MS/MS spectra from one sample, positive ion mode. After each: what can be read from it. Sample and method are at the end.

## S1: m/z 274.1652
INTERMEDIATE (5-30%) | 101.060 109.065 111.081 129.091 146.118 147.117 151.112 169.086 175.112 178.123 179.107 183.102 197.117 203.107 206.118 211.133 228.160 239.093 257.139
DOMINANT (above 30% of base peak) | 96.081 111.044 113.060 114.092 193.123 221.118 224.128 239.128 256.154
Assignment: Ion formula C13H24NO5+; adduct and structure open. RT 299 s.
Assigned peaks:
  101.060: C5H9O2+ loss of C8H15NO3
  109.065: C7H9O+ loss of C6H15NO4
  111.044: C6H7O2+ loss of C7H17NO3
  111.081: C7H11O+ loss of C6H13NO4
  113.060: C6H9O2+ loss of C7H15NO3
  129.091: C7H13O2+ loss of C6H11NO3
  147.117: C11H15+ loss of C2H9NO5
  151.112: C10H15O+ loss of C3H9NO4
  169.086: C9H13O3+ loss of C4H11NO2
  175.112: C12H15O+ loss of CH9NO4
  178.123: C11H16NO+ loss of C2H8O4
  179.107: C11H15O2+ loss of C2H9NO3
  183.102: C10H15O3+ loss of C3H9NO2
  193.123: C12H17O2+ loss of CH7NO3
  197.117: C11H17O3+ loss of C2H7NO2
  203.107: C13H15O2+ loss of H9NO3
  206.118: C12H16NO2+ loss of CH8O3
  211.133: C12H19O3+ loss of CH5NO2
  221.118: C13H17O3+ loss of 2 H2O + NH3
  224.128: C12H18NO3+ loss of CH6O2
  228.160: C12H22NO3+ loss of CH2O2
  239.128: C13H19O4+ loss of H2O + NH3
  256.154: C13H22NO4+ loss of H2O
  257.139: C13H21O5+ loss of NH3

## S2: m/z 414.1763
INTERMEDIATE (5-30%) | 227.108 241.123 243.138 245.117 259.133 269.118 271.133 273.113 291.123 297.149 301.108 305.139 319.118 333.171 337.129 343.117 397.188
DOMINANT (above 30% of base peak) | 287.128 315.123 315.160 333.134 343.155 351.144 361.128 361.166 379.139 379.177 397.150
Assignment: Likely formula C19H24O9 ([M+NH4]+, ion C19H28NO9+). RT 300 s.
Assigned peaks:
  227.108: C15H15O2+ loss of C4H13NO7
  241.123: C16H17O2+ loss of C3H11NO7
  243.138: C16H19O2+ loss of C3H9NO7
  245.117: C15H17O3+ loss of C4H11NO6
  259.133: C16H19O3+ loss of C3H9NO6
  269.118: C17H17O3+ loss of C2H11NO6
  271.133: C17H19O3+ loss of C2H9NO6
  273.113: C16H17O4+ loss of C3H11NO5
  287.128: C17H19O4+ loss of C2H9NO5
  291.123: C16H19O5+ loss of C3H9NO4
  301.108: C17H17O5+ loss of C2H11NO4
  305.139: C17H21O5+ loss of C2H7NO4
  315.123: C18H19O5+ loss of CH9NO4
  319.118: C17H19O6+ loss of C2H9NO3
  333.134: C18H21O6+ loss of CH7NO3
  337.129: C17H21O7+ loss of C2H7NO2
  343.117: C19H19O6+ loss of H9NO3
  351.144: C18H23O7+ loss of CH5NO2
  361.128: C19H21O7+ loss of 2 H2O + NH3
  379.139: C19H23O8+ loss of H2O + NH3
  397.150: C19H25O9+ loss of NH3

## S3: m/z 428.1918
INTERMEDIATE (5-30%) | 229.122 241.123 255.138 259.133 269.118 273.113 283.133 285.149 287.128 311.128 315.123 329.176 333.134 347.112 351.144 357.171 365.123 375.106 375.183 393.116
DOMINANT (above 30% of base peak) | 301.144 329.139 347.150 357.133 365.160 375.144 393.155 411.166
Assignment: Likely formula C20H26O9 ([M+NH4]+, ion C20H30NO9+). RT 300 s.
Assigned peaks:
  229.122: C15H17O2+ loss of C5H13NO7
  255.138: C17H19O2+ loss of C3H11NO7
  259.133: C16H19O3+ loss of C4H11NO6
  269.118: C17H17O3+ loss of C3H13NO6
  283.133: C18H19O3+ loss of C2H11NO6
  285.149: C18H21O3+ loss of C2H9NO6
  287.128: C17H19O4+ loss of C3H11NO5
  301.144: C18H21O4+ loss of C2H9NO5
  311.128: C19H19O4+ loss of CH11NO5
  315.123: C18H19O5+ loss of C2H11NO4
  329.139: C19H21O5+ loss of CH9NO4
  333.134: C18H21O6+ loss of C2H9NO3
  347.112: C18H19O7+ loss of C2H11NO2
  347.150: C19H23O6+ loss of CH7NO3
  351.144: C18H23O7+ loss of C2H7NO2
  357.133: C20H21O6+ loss of H9NO3
  365.123: C18H21O8+ loss of C2H9NO
  365.160: C19H25O7+ loss of CH5NO2
  375.144: C20H23O7+ loss of 2 H2O + NH3
  393.155: C20H25O8+ loss of H2O + NH3
  411.166: C20H27O9+ loss of NH3

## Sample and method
Source given for the study: environmental samples
Mass spectrometer: Q Exactive
Study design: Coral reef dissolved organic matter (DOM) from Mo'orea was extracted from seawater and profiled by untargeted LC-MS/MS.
Method: Q Exactive LC-MS/MS, PPL extract
Setting: coral reef, Mo'orea
Material: seawater DOM (PPL extract)
Title: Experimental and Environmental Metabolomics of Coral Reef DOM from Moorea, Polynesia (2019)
